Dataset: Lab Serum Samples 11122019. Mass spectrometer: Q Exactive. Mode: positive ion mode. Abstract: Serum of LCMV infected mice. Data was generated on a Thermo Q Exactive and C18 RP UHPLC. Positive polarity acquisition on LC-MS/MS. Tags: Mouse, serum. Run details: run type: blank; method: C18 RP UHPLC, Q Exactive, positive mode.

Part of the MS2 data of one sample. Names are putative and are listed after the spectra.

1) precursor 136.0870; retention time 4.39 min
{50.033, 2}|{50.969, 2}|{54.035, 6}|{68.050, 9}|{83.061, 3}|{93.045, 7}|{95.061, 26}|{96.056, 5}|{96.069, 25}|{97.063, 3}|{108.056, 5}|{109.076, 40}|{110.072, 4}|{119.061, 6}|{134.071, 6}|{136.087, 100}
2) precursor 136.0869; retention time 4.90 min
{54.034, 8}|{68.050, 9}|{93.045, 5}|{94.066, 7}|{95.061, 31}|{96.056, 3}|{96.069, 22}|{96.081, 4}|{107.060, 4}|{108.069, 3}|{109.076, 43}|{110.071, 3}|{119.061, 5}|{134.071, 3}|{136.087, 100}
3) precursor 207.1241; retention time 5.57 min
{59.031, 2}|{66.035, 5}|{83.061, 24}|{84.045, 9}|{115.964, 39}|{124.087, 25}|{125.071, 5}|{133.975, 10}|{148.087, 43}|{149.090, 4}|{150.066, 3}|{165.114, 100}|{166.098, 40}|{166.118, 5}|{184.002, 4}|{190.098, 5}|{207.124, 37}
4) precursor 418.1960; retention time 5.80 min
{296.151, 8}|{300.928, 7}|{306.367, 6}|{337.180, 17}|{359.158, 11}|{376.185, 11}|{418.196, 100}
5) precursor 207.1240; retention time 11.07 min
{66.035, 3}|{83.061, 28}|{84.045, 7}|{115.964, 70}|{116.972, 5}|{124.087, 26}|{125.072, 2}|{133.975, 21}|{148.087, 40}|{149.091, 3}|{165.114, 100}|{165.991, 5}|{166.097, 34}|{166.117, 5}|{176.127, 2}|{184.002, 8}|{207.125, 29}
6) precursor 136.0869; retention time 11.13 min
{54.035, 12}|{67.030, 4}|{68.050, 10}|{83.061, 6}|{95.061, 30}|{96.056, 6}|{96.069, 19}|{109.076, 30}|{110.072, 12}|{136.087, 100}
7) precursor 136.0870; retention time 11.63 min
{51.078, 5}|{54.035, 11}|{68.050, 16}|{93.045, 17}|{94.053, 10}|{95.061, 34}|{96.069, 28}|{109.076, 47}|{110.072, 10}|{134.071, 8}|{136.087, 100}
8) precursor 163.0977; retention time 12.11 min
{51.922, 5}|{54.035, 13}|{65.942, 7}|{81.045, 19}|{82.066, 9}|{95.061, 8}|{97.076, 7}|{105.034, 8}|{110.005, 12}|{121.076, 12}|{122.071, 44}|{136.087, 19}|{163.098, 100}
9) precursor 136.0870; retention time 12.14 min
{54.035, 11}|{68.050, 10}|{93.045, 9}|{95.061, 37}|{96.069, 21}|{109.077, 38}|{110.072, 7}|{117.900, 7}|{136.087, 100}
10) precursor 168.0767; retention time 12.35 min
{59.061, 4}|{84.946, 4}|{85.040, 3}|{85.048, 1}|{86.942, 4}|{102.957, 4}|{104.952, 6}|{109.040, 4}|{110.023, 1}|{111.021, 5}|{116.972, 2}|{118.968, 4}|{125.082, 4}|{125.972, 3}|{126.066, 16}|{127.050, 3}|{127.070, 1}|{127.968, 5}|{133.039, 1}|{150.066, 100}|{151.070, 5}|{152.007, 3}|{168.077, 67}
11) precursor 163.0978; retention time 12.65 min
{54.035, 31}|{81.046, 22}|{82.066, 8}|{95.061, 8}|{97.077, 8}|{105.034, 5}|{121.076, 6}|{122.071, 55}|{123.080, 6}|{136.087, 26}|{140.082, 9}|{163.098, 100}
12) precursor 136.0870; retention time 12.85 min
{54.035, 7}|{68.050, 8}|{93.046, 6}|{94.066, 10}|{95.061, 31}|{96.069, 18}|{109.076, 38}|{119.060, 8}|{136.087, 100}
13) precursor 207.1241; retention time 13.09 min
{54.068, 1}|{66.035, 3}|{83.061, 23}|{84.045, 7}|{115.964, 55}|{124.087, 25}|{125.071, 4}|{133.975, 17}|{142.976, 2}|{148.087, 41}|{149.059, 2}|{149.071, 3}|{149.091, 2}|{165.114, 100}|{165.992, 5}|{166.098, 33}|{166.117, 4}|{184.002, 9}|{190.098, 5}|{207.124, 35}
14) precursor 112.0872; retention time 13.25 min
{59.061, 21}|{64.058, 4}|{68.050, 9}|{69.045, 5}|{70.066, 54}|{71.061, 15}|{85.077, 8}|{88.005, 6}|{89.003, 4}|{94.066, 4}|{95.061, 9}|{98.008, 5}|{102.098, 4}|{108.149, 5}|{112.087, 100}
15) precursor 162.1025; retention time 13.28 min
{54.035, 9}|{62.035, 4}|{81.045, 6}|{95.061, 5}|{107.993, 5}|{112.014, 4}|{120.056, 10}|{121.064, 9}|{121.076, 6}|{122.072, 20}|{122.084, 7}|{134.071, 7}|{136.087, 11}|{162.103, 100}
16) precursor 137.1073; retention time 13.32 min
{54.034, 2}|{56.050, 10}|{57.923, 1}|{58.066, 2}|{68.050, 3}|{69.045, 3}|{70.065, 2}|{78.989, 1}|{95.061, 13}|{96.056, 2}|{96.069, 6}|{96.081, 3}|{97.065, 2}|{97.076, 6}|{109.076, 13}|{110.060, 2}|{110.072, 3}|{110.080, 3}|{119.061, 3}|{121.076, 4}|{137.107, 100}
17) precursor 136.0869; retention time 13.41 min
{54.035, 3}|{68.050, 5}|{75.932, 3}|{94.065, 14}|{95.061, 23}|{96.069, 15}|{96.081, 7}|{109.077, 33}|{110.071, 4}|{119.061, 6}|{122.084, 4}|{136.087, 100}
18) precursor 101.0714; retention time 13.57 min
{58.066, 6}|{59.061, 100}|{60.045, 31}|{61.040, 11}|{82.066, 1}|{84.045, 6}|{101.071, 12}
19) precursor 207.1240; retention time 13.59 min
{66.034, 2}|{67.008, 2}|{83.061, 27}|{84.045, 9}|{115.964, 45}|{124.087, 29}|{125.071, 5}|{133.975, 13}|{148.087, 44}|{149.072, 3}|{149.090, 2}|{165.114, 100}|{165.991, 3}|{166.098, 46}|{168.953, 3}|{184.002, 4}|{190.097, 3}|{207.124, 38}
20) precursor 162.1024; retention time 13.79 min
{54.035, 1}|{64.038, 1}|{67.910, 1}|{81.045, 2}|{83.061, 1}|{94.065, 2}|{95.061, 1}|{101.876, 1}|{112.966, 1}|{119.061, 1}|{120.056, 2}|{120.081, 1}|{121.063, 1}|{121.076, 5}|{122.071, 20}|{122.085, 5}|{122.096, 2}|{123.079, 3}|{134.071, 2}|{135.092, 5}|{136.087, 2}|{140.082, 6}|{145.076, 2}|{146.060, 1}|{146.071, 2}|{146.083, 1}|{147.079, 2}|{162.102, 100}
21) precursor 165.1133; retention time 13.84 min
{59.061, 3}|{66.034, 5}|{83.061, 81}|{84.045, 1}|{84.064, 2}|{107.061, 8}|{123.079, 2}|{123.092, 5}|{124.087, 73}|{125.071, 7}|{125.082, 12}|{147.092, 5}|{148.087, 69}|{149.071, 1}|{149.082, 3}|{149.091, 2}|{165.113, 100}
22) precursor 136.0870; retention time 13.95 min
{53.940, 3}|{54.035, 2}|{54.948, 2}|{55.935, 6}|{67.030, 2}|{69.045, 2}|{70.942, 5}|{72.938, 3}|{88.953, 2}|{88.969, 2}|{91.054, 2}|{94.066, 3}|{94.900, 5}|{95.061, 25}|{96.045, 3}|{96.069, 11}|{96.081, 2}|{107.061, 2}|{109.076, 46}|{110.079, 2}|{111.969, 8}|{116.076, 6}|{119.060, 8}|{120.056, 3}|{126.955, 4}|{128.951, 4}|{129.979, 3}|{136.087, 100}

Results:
1 (136.0870): The ion is C7H10N3+. Confidence 0.94.
Annotated peaks: m/z 136.087 C7H10N3+ precursor; m/z 119.061 C7H7N2+ (loss of NH3); m/z 110.072 C5H8N3+ (loss of C2H2); m/z 109.076 C6H9N2+ (loss of HCN); m/z 108.056 C5H6N3+ (loss of C2H4); m/z 96.056 C4H6N3+ (loss of C3H4); m/z 95.061 C5H7N2+ (loss of C2H3N); m/z 93.045 C5H5N2+ (loss of C2H5N); m/z 83.061 C4H7N2+ (loss of C3H3N); m/z 68.050 C4H6N+ (loss of C3H4N2); m/z 54.035 C3H4N+ (loss of C4H6N2)
2 (136.0869): The ion is C7H10N3+. Confidence 1.00.
Annotated peaks: m/z 136.087 C7H10N3+ precursor; m/z 119.061 C7H7N2+ (loss of NH3); m/z 110.071 C5H8N3+ (loss of C2H2); m/z 109.076 C6H9N2+ (loss of HCN); m/z 107.060 C6H7N2+ (loss of CH3N); m/z 96.081 C6H10N+ (loss of CN2); m/z 96.056 C4H6N3+ (loss of C3H4); m/z 95.061 C5H7N2+ (loss of C2H3N); m/z 94.066 C6H8N+ (loss of CH2N2); m/z 93.045 C5H5N2+ (loss of C2H5N); m/z 68.050 C4H6N+ (loss of C3H4N2); m/z 54.034 C3H4N+ (loss of C4H6N2)
3 (207.1241): The ion is C10H15N4O+. Confidence 0.95.
Annotated peaks: m/z 207.124 C10H15N4O+ precursor; m/z 190.098 C10H12N3O+ (loss of NH3); m/z 166.098 C8H12N3O+ (loss of C2H3N); m/z 165.114 C8H13N4+ (loss of C2H2O); m/z 148.087 C8H10N3+ (loss of C2H5NO); m/z 125.071 C6H9N2O+ (loss of C4H6N2); m/z 124.087 C6H10N3+ (loss of C4H5NO); m/z 84.045 C4H6NO+ (loss of C6H9N3); m/z 83.061 C4H7N2+ (loss of C6H8N2O); m/z 66.035 C4H4N+ (loss of C6H11N3O)
4 (418.1960): No annotation.
5 (207.1240): The ion is C10H15N4O+. Confidence 0.95.
Annotated peaks: m/z 207.125 C10H15N4O+ precursor; m/z 166.097 C8H12N3O+ (loss of C2H3N); m/z 165.114 C8H13N4+ (loss of C2H2O); m/z 148.087 C8H10N3+ (loss of C2H5NO); m/z 124.087 C6H10N3+ (loss of C4H5NO); m/z 84.045 C4H6NO+ (loss of C6H9N3); m/z 83.061 C4H7N2+ (loss of C6H8N2O)
6 (136.0869): The ion is C7H10N3+. Confidence 1.00.
Annotated peaks: m/z 136.087 C7H10N3+ precursor; m/z 110.072 C5H8N3+ (loss of C2H2); m/z 109.076 C6H9N2+ (loss of HCN); m/z 96.056 C4H6N3+ (loss of C3H4); m/z 95.061 C5H7N2+ (loss of C2H3N); m/z 83.061 C4H7N2+ (loss of C3H3N); m/z 68.050 C4H6N+ (loss of C3H4N2); m/z 67.030 C3H3N2+ (loss of C4H7N); m/z 54.035 C3H4N+ (loss of C4H6N2)
7 (136.0870): The ion is C7H10N3+.
Annotated peaks: m/z 136.087 C7H10N3+ precursor; m/z 110.072 C5H8N3+ (loss of C2H2); m/z 109.076 C6H9N2+ (loss of HCN); m/z 95.061 C5H7N2+ (loss of C2H3N); m/z 94.053 C5H6N2+•; m/z 93.045 C5H5N2+ (loss of C2H5N); m/z 68.050 C4H6N+ (loss of C3H4N2); m/z 54.035 C3H4N+ (loss of C4H6N2)
8 (163.0977): The ion is C8H11N4+. Confidence 1.00.
Annotated peaks: m/z 163.098 C8H11N4+ precursor; m/z 136.087 C7H10N3+ (loss of HCN); m/z 122.071 C6H8N3+ (loss of C2H3N); m/z 121.076 C7H9N2+ (loss of CH2N2); m/z 97.076 C5H9N2+ (loss of C3H2N2); m/z 95.061 C5H7N2+ (loss of C3H4N2); m/z 82.066 C5H8N+ (loss of C3H3N3); m/z 81.045 C4H5N2+ (loss of C4H6N2); m/z 54.035 C3H4N+ (loss of C5H7N3)
9 (136.0870): The ion is C7H10N3+.
Annotated peaks: m/z 136.087 C7H10N3+ precursor; m/z 110.072 C5H8N3+ (loss of C2H2); m/z 109.077 C6H9N2+ (loss of HCN); m/z 95.061 C5H7N2+ (loss of C2H3N); m/z 93.045 C5H5N2+ (loss of C2H5N); m/z 68.050 C4H6N+ (loss of C3H4N2); m/z 54.035 C3H4N+ (loss of C4H6N2)
10 (168.0767): C7H10N3O2+; most likely C7H9N3O2 as [M+H]+. No structure assigned. Confidence 0.93.
Structure candidates for C7H9N3O2 [M+H]+, most likely first: N-(6-methoxypyrimidin-4-yl)acetamide, COc1cc(NC(C)=O)ncn1, p=0.06; CC(=O)c1c(N)nc(C)[nH]c1=O (in silico), p=0.04; N-(2-methyl-6-oxo-1H-pyrimidin-4-yl)acetamide, CC(=O)Nc1cc(=O)[nH]c(C)n1 (in silico), p=0.03; none of these, p=0.87
Annotated peaks: m/z 168.077 C7H10N3O2+ precursor; m/z 150.066 C7H8N3O+ (loss of H2O); m/z 126.066 C5H8N3O+ (loss of C2H2O)
11 (163.0978): The ion is C8H11N4+. Confidence 1.00.
Annotated peaks: m/z 163.098 C8H11N4+ precursor; m/z 136.087 C7H10N3+ (loss of HCN); m/z 123.080 C6H9N3+•; m/z 122.071 C6H8N3+ (loss of C2H3N); m/z 121.076 C7H9N2+ (loss of CH2N2); m/z 97.077 C5H9N2+ (loss of C3H2N2); m/z 95.061 C5H7N2+ (loss of C3H4N2); m/z 82.066 C5H8N+ (loss of C3H3N3); m/z 81.046 C4H5N2+ (loss of C4H6N2); m/z 54.035 C3H4N+ (loss of C5H7N3)
12 (136.0870): The ion is C7H10N3+.
Annotated peaks: m/z 136.087 C7H10N3+ precursor; m/z 119.060 C7H7N2+ (loss of NH3); m/z 109.076 C6H9N2+ (loss of HCN); m/z 95.061 C5H7N2+ (loss of C2H3N); m/z 94.066 C6H8N+ (loss of CH2N2); m/z 93.046 C5H5N2+ (loss of C2H5N); m/z 68.050 C4H6N+ (loss of C3H4N2); m/z 54.035 C3H4N+ (loss of C4H6N2)
13 (207.1241): The ion is C10H15N4O+.
Annotated peaks: m/z 207.124 C10H15N4O+ precursor; m/z 190.098 C10H12N3O+ (loss of NH3); m/z 166.098 C8H12N3O+ (loss of C2H3N); m/z 165.114 C8H13N4+ (loss of C2H2O); m/z 148.087 C8H10N3+ (loss of C2H5NO); m/z 124.087 C6H10N3+ (loss of C4H5NO); m/z 84.045 C4H6NO+ (loss of C6H9N3); m/z 83.061 C4H7N2+ (loss of C6H8N2O)
14 (112.0872): C5H10N3+; most likely C5H9N3 as [M+H]+. No structure assigned.
Annotated peaks: m/z 112.087 C5H10N3+ precursor; m/z 95.061 C5H7N2+ (loss of NH3); m/z 85.077 C4H9N2+ (loss of HCN); m/z 71.061 C3H7N2+ (loss of C2H3N); m/z 70.066 C4H8N+ (loss of CH2N2); m/z 69.045 C3H5N2+ (loss of C2H5N); m/z 68.050 C4H6N+ (loss of CH4N2); m/z 59.061 C2H7N2+ (loss of C3H3N)
15 (162.1025): The ion is C9H12N3+.
Structure candidates for C9H11N3 [M+H]+, most likely first: 3-[2-cyanoethyl(prop-2-ynyl)amino]propanenitrile, C#CCN(CCC#N)CCC#N, p=0.16; none of these, p=0.84
Annotated peaks: m/z 162.103 C9H12N3+ precursor; m/z 136.087 C7H10N3+ (loss of C2H2); m/z 134.071 C7H8N3+ (loss of C2H4); m/z 122.084 C7H10N2+•; m/z 122.072 C6H8N3+ (loss of C3H4); m/z 121.076 C7H9N2+ (loss of C2H3N); m/z 121.064 C6H7N3+•; m/z 120.056 C6H6N3+ (loss of C3H6); m/z 95.061 C5H7N2+ (loss of C4H5N); m/z 81.045 C4H5N2+ (loss of C5H7N); m/z 54.035 C3H4N+ (loss of C6H8N2)
16 (137.1073): The ion is C8H13N2+.
Annotated peaks: m/z 137.107 C8H13N2+ precursor; m/z 121.076 C7H9N2+ (loss of CH4); m/z 109.076 C6H9N2+ (loss of C2H4); m/z 97.076 C5H9N2+ (loss of C3H4); m/z 96.081 C6H10N+ (loss of C2H3N); m/z 95.061 C5H7N2+ (loss of C3H6); m/z 70.065 C4H8N+ (loss of C4H5N); m/z 69.045 C3H5N2+ (loss of C5H8); m/z 68.050 C4H6N+ (loss of C4H7N); m/z 58.066 C3H8N+ (loss of C5H5N); m/z 56.050 C3H6N+ (loss of C5H7N); m/z 54.034 C3H4N+ (loss of C5H9N)
17 (136.0869): The ion is C7H10N3+. Confidence 1.00.
Annotated peaks: m/z 136.087 C7H10N3+ precursor; m/z 119.061 C7H7N2+ (loss of NH3); m/z 110.071 C5H8N3+ (loss of C2H2); m/z 109.077 C6H9N2+ (loss of HCN); m/z 96.081 C6H10N+ (loss of CN2); m/z 95.061 C5H7N2+ (loss of C2H3N); m/z 94.065 C6H8N+ (loss of CH2N2); m/z 68.050 C4H6N+ (loss of C3H4N2); m/z 54.035 C3H4N+ (loss of C4H6N2)
18 (101.0714): The ion is C4H9N2O+. Likely class: Carboxylic acids and derivatives. Confidence 1.00.
Annotated peaks: m/z 101.071 C4H9N2O+ precursor; m/z 84.045 C4H6NO+ (loss of NH3); m/z 60.045 C2H6NO+ (loss of C2H3N); m/z 59.061 C2H7N2+ (loss of C2H2O); m/z 58.066 C3H8N+ (loss of HNCO)
19 (207.1240): The ion is C10H15N4O+.
Annotated peaks: m/z 207.124 C10H15N4O+ precursor; m/z 166.098 C8H12N3O+ (loss of C2H3N); m/z 165.114 C8H13N4+ (loss of C2H2O); m/z 148.087 C8H10N3+ (loss of C2H5NO); m/z 125.071 C6H9N2O+ (loss of C4H6N2); m/z 124.087 C6H10N3+ (loss of C4H5NO); m/z 84.045 C4H6NO+ (loss of C6H9N3); m/z 83.061 C4H7N2+ (loss of C6H8N2O)
20 (162.1024): The ion is C9H12N3+. Confidence 1.00.
Annotated peaks: m/z 162.102 C9H12N3+ precursor; m/z 146.071 C8H8N3+ (loss of CH4); m/z 145.076 C9H9N2+ (loss of NH3); m/z 136.087 C7H10N3+ (loss of C2H2); m/z 135.092 C8H11N2+ (loss of HCN); m/z 134.071 C7H8N3+ (loss of C2H4); m/z 123.079 C6H9N3+•; m/z 122.096 C8H12N+ (loss of CN2); m/z 122.085 C7H10N2+•; m/z 122.071 C6H8N3+ (loss of C3H4); m/z 121.076 C7H9N2+ (loss of C2H3N); m/z 120.081 C8H10N+ (loss of CH2N2); m/z 120.056 C6H6N3+ (loss of C3H6); m/z 119.061 C7H7N2+ (loss of C2H5N); m/z 95.061 C5H7N2+ (loss of C4H5N); m/z 94.065 C6H8N+ (loss of C3H4N2); m/z 83.061 C4H7N2+ (loss of C5H5N); m/z 81.045 C4H5N2+ (loss of C5H7N); m/z 54.035 C3H4N+ (loss of C6H8N2)
21 (165.1133): The ion is C8H13N4+. Confidence 1.00.
Annotated peaks: m/z 165.113 C8H13N4+ precursor; m/z 148.087 C8H10N3+ (loss of NH3); m/z 125.082 C5H9N4+ (loss of C3H4); m/z 124.087 C6H10N3+ (loss of C2H3N); m/z 123.092 C7H11N2+ (loss of CH2N2); m/z 107.061 C6H7N2+ (loss of C2H6N2); m/z 83.061 C4H7N2+ (loss of C4H6N2); m/z 66.034 C4H4N+ (loss of C4H9N3)
22 (136.0870): The ion is C7H10N3+.
Annotated peaks: m/z 136.087 C7H10N3+ precursor; m/z 120.056 C6H6N3+ (loss of CH4); m/z 119.060 C7H7N2+ (loss of NH3); m/z 109.076 C6H9N2+ (loss of HCN); m/z 107.061 C6H7N2+ (loss of CH3N); m/z 95.061 C5H7N2+ (loss of C2H3N); m/z 94.066 C6H8N+ (loss of CH2N2); m/z 69.045 C3H5N2+ (loss of C4H5N); m/z 54.035 C3H4N+ (loss of C4H6N2)
